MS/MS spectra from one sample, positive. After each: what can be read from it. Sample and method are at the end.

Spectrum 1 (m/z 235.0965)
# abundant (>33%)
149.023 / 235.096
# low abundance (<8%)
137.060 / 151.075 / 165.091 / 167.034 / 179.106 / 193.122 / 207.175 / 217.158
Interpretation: The ion is C13H15O4+. tR 13.5 min.
Peaks:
- 235.096 C13H15O4+ (precursor)
- 179.106 C11H15O2+
- 167.034 C8H7O4+
- 165.091 C10H13O2+
- 151.075 C9H11O2+
- 149.023 C8H5O3+

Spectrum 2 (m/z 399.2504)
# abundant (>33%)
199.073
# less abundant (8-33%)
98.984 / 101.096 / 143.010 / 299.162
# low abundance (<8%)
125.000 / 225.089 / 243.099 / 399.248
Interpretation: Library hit: Tri(butoxyethyl)phosphate; C18H39O7P; [M+H]+; CCCCOCCOP(=O)(OCCOCCCC)OCCOCCCC. No standard was run, so an isomer is possible. (Organic acids and derivatives > Organic phosphoric acids and derivatives). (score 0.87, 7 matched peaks). tR 13.9 min.
Peaks:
- 399.248 C18H40O7P+ (precursor)
- 299.162 C12H28O6P+ (piece *OP(=O)(OCCOCCCC)OCCOCCCC)
- 243.099 C8H20O6P+
- 225.089 C8H18O5P+
- 199.073 C6H16O5P+
- 143.010 C2H8O5P+
- 125.000 C2H6O4P+
- 101.096 C6H13O+ (piece *CCOCCCC)
- 98.984 H4O4P+

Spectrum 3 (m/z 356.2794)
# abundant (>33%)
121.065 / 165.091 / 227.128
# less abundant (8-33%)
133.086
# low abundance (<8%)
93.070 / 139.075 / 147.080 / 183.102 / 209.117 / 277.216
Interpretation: The ion is C20H38NO4+. Class: Benzene and substituted derivatives. tR 14.4 min.
Peaks:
- 227.128 C12H19O4+
- 165.091 C10H13O2+
- 139.075 C8H11O2+
- 121.065 C8H9O+

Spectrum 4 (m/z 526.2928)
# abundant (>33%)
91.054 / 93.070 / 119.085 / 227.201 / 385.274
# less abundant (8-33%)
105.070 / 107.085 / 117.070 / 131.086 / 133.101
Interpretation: lysophosphatidylethanolamine; LPE 22:6; C27H44NO7P; [M+H]+. Double-bond position and branching are not determined. tR 15.4 min.
Peaks:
- 385.274 C25H37O3+
- 227.201 C14H27O2+
- 133.101 C10H13+
- 131.086 C10H11+
- 119.085 C9H11+
- 117.070 C9H9+
- 107.085 C8H11+
- 105.070 C8H9+
- 93.070 C7H9+
- 91.054 C7H7+

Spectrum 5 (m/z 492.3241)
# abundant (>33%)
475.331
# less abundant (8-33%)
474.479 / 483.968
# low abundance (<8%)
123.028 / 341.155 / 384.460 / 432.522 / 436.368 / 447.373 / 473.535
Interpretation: Unassigned. tR 16.3 min.

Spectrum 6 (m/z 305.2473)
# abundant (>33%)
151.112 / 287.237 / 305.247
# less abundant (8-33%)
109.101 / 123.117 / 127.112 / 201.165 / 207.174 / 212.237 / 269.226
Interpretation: C20H33O2+; most likely C20H32O2 as [M+H]+. No structure assigned. tR 16.5 min.
Peaks:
- 305.247 C20H33O2+ (precursor)
- 287.237 C20H31O+
- 269.226 C20H29+
- 207.174 C14H23O+
- 201.165 C15H21+
- 151.112 C10H15O+
- 127.112 C8H15O+
- 123.117 C9H15+
- 109.101 C8H13+

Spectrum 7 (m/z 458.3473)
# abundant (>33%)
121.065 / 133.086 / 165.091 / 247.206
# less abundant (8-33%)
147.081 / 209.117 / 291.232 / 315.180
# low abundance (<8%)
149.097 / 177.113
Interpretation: C25H48NO6+; most likely C25H44O6 as [M+NH4]+. No structure assigned. Class: Benzene and substituted derivatives. tR 16.6 min.
Ranked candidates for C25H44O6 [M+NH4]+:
- CCCCCCC(C)(C)c1ccc(OCCOCCOCCOCCOCCO)cc1 43%
- CCCCCCCCCc1ccc(OCCOCCOCCOCCOCCO)cc1 11%
- CCCCCC(C)(CC)c1ccc(OCCOCCOCCOCCOCCO)cc1 4%
- CCC(C)CCC(CC)c1ccc(OCCOCCOCCOCCOCCO)cc1 4%
- not listed 38%
Peaks:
- 315.180 C16H27O6+
- 247.206 C17H27O+
- 209.117 C12H17O3+
- 165.091 C10H13O2+
- 149.097 C10H13O+
- 147.081 C10H11O+
- 121.065 C8H9O+

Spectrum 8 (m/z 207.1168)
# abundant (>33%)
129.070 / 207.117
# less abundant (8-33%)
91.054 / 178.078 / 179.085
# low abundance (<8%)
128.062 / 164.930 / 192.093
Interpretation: The ion is C16H15+. tR 16.8 min.
Peaks:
- 207.117 C16H15+ (precursor)
- 179.085 C14H11+
- 178.078 C14H10+•
- 129.070 C10H9+
- 91.054 C7H7+

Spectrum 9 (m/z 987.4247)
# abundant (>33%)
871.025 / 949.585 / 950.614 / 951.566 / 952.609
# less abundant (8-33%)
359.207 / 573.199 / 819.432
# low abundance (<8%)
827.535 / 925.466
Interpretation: Not annotated. tR 17.8 min.

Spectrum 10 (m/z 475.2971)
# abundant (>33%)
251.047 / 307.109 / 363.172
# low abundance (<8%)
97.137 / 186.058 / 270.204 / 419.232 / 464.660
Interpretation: C28H44O4P+; most likely C28H43O4P as [M+H]+. No structure assigned. Class: Organic phosphoric acids and derivatives. tR 17.8 min.
Ranked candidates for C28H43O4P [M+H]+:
- bis(2,4-ditert-butylphenyl) hydrogen phosphate, CC(C)(C)c1ccc(OP(=O)(O)Oc2ccc(C(C)(C)C)cc2C(C)(C)C)c(C(C)(C)C)c1 35%
- not listed 65%
Peaks:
- 363.172 C20H28O4P+
- 307.109 C16H20O4P+
- 251.047 C12H12O4P+

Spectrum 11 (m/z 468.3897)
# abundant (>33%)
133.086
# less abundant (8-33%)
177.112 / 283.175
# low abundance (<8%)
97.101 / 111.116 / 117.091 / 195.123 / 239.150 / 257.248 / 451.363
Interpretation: C24H54NO7+; most likely C24H50O7 as [M+NH4]+. No structure assigned. Class: Organooxygen compounds. tR 18.4 min.
Ranked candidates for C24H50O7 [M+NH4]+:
- Hexaethylene glycol monododecyl ether, CCCCCCCCCCCCOCCOCCOCCOCCOCCOCCO 30%
- CCCCCCCCCCC(C)OCCOCCOCCOCCOCCOCCO (in silico) 7%
- CC(C)CC(C)CC(CC(C)C)OCCOCCOCCOCCOCCOCCO 7%
- not listed 56%
Peaks:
- 283.175 C12H27O7+
- 239.150 C10H23O6+
- 195.123 C8H19O5+
- 117.091 C6H13O2+

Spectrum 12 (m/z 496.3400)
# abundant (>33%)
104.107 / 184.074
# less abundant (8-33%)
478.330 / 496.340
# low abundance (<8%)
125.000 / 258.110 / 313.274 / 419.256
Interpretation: [M+H]+ of LPC 16:0, C24H50NO7P (rule-based lipid annotation). Branching and the place of the chain on the backbone are not determined. tR 18.8 min.
Peaks:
- 496.340 C24H51NO7P+ (precursor)
- 478.330 C24H49NO6P+
- 184.074 C5H15NO4P+
- 104.107 C5H14NO+

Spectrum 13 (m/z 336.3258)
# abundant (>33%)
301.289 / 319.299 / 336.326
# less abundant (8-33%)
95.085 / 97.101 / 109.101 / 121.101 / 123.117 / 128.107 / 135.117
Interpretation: The ion is C22H42NO+. tR 19.2 min.
Peaks:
- 336.326 C22H42NO+ (precursor)
- 319.299 C22H39O+
- 301.289 C22H37+
- 135.117 C10H15+
- 128.107 C7H14NO+
- 123.117 C9H15+
- 121.101 C9H13+
- 109.101 C8H13+
- 97.101 C7H13+
- 95.085 C7H11+

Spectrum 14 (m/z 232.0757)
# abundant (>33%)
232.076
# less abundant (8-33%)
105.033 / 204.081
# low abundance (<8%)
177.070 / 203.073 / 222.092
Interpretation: The ion is C16H10NO+. Class: Benzene and substituted derivatives. tR 19.7 min.
Peaks:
- 232.076 C16H10NO+ (precursor)
- 204.081 C15H10N+
- 177.070 C14H9+
- 105.033 C7H5O+

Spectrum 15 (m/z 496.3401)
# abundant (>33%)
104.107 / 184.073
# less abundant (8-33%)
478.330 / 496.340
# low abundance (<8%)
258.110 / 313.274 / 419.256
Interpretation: lysophosphatidylcholine; LPC 16:0; C24H50NO7P; [M+H]+. tR 19.9 min.
Peaks:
- 496.340 C24H51NO7P+ (precursor)
- 478.330 C24H49NO6P+
- 184.073 C5H15NO4P+
- 104.107 C5H14NO+

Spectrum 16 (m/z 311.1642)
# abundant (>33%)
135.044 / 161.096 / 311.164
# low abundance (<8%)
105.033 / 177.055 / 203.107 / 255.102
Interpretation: Neutral formula C20H22O3 ([M+H]+); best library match Avobenzone, SMILES COc1ccc(C(=O)CC(=O)c2ccc(C(C)(C)C)cc2)cc1. (Phenylpropanoids and polyketides / Linear 1,3-diarylpropanoids). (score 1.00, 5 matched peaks). tR 19.9 min.
Peaks:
- 311.164 C20H23O3+ (precursor)
- 255.102 C16H15O3+ (piece *c1ccc(C(=O)CC(=O)c2ccc(OC)cc2)cc1)
- 203.107 C13H15O2+ (piece *C(=O)CC(=O)c1ccc(C(C)(C)C)cc1)
- 177.055 C10H9O3+ (piece *C(=O)CC(=O)c1ccc(OC)cc1)
- 161.096 C11H13O+ (piece *C(=O)c1ccc(C(C)(C)C)cc1)
- 135.044 C8H7O2+ methylenedioxybenzyl or methoxybenzoyl

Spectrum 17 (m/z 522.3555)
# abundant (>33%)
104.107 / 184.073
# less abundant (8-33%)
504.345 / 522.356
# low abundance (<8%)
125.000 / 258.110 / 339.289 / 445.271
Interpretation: Lipid: LPC 18:1 (C26H52NO7P, [M+H]+). Double-bond position and branching are not determined. tR 20.0 min.
Peaks:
- 522.356 C26H53NO7P+ (precursor)
- 504.345 C26H51NO6P+
- 184.073 C5H15NO4P+
- 104.107 C5H14NO+

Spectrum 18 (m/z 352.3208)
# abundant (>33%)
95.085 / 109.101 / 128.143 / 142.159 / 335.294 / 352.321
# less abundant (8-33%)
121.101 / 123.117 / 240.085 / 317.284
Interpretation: The ion is C22H42NO2+. tR 20.1 min.
Peaks:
- 352.321 C22H42NO2+ (precursor)
- 335.294 C22H39O2+
- 317.284 C22H37O+
- 142.159 C9H20N+
- 128.143 C8H18N+
- 123.117 C9H15+
- 121.101 C9H13+
- 109.101 C8H13+
- 95.085 C7H11+

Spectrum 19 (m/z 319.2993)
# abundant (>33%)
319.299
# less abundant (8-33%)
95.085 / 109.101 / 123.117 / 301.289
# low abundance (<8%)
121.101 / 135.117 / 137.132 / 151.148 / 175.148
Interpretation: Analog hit: FA 18:2 | [M+H-H2O]+ | delta +56.0626 | +C4H8. That gives C22H39O+. Most simply C4H8 more (longer chain), position undetermined. The link is tentative. tR 20.2 min.
Peaks:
- 319.299 C22H39O+ (precursor)
- 301.289 C22H37+
- 175.148 C13H19+
- 151.148 C11H19+
- 137.132 C10H17+
- 135.117 C10H15+
- 123.117 C9H15+
- 121.101 C9H13+
- 109.101 C8H13+
- 95.085 C7H11+

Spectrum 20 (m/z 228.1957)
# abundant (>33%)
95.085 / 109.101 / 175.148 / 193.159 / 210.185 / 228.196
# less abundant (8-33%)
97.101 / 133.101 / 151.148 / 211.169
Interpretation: The ion is C13H26NO2+. Class: Fatty Acyls. tR 20.2 min.
Peaks:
- 228.196 C13H26NO2+ (precursor)
- 211.169 C13H23O2+
- 210.185 C13H24NO+
- 193.159 C13H21O+
- 175.148 C13H19+
- 151.148 C11H19+
- 133.101 C10H13+
- 109.101 C8H13+
- 97.101 C7H13+
- 95.085 C7H11+

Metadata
Sample origin: Homo sapiens
Acquired on: LTQ Orbitrap Velos
Time: 12 h
Method: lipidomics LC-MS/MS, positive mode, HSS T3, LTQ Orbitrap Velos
Material: primary lung fibroblasts
Treatment: icMERS-CoV infection
Study: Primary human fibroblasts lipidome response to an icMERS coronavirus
